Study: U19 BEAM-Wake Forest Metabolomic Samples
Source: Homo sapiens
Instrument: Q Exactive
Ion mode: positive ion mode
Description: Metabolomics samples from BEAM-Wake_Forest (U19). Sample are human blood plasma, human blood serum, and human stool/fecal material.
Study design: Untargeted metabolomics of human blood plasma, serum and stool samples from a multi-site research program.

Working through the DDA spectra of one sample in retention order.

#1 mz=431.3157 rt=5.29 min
dominant: 97.065 [C6H9O+]	177.128 [C12H17O+]	395.295 [C27H39O2+ loss of 2 H2O]	431.316 [precursor]
intermediate: 81.070 [C6H9+]	90.977	95.086 [C7H11+]	97.101	107.086 [C8H11+]	109.101 [C8H13+]	158.964	159.117 [C12H15+]	226.952	269.191 [C19H25O+ loss of C8H18O3]	367.300 [C26H39O+ loss of CH2O2 + H2O]	377.284 [C27H37O+ loss of 3 H2O]	396.298	413.305 [C27H41O3+ loss of H2O]
Assignment: [M+H]+ of C27H42O4; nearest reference C(C)(CCCC(C)C(=O)O)C1CCC2C3C(O)CC4=CC(=O)CCC4(C)C3CCC12C, or a close isomer. Alternative with the same formula: CC(CCCC(C)C1CCC2C3C(O)C=C4CC(=O)CCC4(C)C3CCC12C)C(=O)O.

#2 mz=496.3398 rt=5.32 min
dominant: 104.107 [C5H14NO+]	184.074 [C5H15NO4P+]
intermediate: 59.050 [C3H7O+]	60.081 [C3H10N+]	86.097 [C5H12N+]	125.000 [C2H6O4P+]	185.077	496.340 [precursor]
minor: 105.111	478.330 [C24H49NO6P+ loss of H2O]
Assignment: lysophosphatidylcholine; LPC 16:0; C24H50NO7P; [M+H]+. The spectrum gives chain length, not branching or attachment site.

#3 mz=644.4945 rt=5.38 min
dominant: 59.050 [C3H7O+]
intermediate: 57.070 [C4H9+]	87.081 [C5H11O+]	89.060 [C4H9O2+]	101.096 [C6H13O+]	103.075 [C5H11O2+]	115.112 [C7H15O+]	133.086 [C6H13O3+]	145.123 [C8H17O2+]	147.102 [C7H15O3+]	159.138 [C9H19O2+]	173.154 [C10H21O2+]	341.306 [C21H41O3+]
minor: 55.055 [C4H7+]	87.044 [C4H7O2+]	101.060	117.091 [C6H13O2+]	131.107
Assignment: C32H70NO11+; most likely C32H66O11 as [M+NH4]+. No structure assigned. (p = 0.90)

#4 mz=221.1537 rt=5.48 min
dominant: 81.070 [C6H9+ loss of C8H12O2]	221.154 [precursor]
intermediate: 71.086 [C5H11+ loss of C9H10O2]	107.049 [C7H7O+ loss of C7H14O]	119.049 [C8H7O+ loss of C6H14O]	133.065 [C9H9O+ loss of C5H12O]	135.081 [C9H11O+ loss of C5H10O]	147.081 [C10H11O+ loss of C4H10O]	151.076 [C9H11O2+ loss of C5H10]	161.096 [C11H13O+ loss of C3H8O]	165.091 [C10H13O2+ loss of C4H8]	175.112 [C12H15O+ loss of C2H6O]	203.143 [C14H19O+ loss of H2O]
minor: 57.070 [C4H9+ loss of C10H12O2]	82.073	99.081 [C6H11O+ loss of C8H10O]	137.060 [C8H9O2+ loss of C6H12]	179.107 [C11H15O2+ loss of C3H6]
Assignment: Ion formula C14H21O2+; adduct and structure open. (p = 1.00)

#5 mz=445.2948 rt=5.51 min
dominant: 157.101 [C12H13+]	253.195 [C19H25+ loss of C8H16O5]	271.206 [C19H27O+ loss of C8H14O4]	272.209
intermediate: 59.050 [C3H7O+]	90.977	95.086 [C7H11+]	107.086 [C8H11+]	109.101 [C8H13+]	121.102 [C9H13+]	147.117 [C11H15+]	159.117 [C12H15+]	189.113 [C9H17O4+]	199.073	254.199	257.175 [C14H25O4+ loss of C13H16O]	429.249	445.294 [precursor]
Assignment: C27H41O5+; most likely C27H40O5 as [M+H]+. No structure assigned. Class: Steroids and steroid derivatives. (p = 0.94)
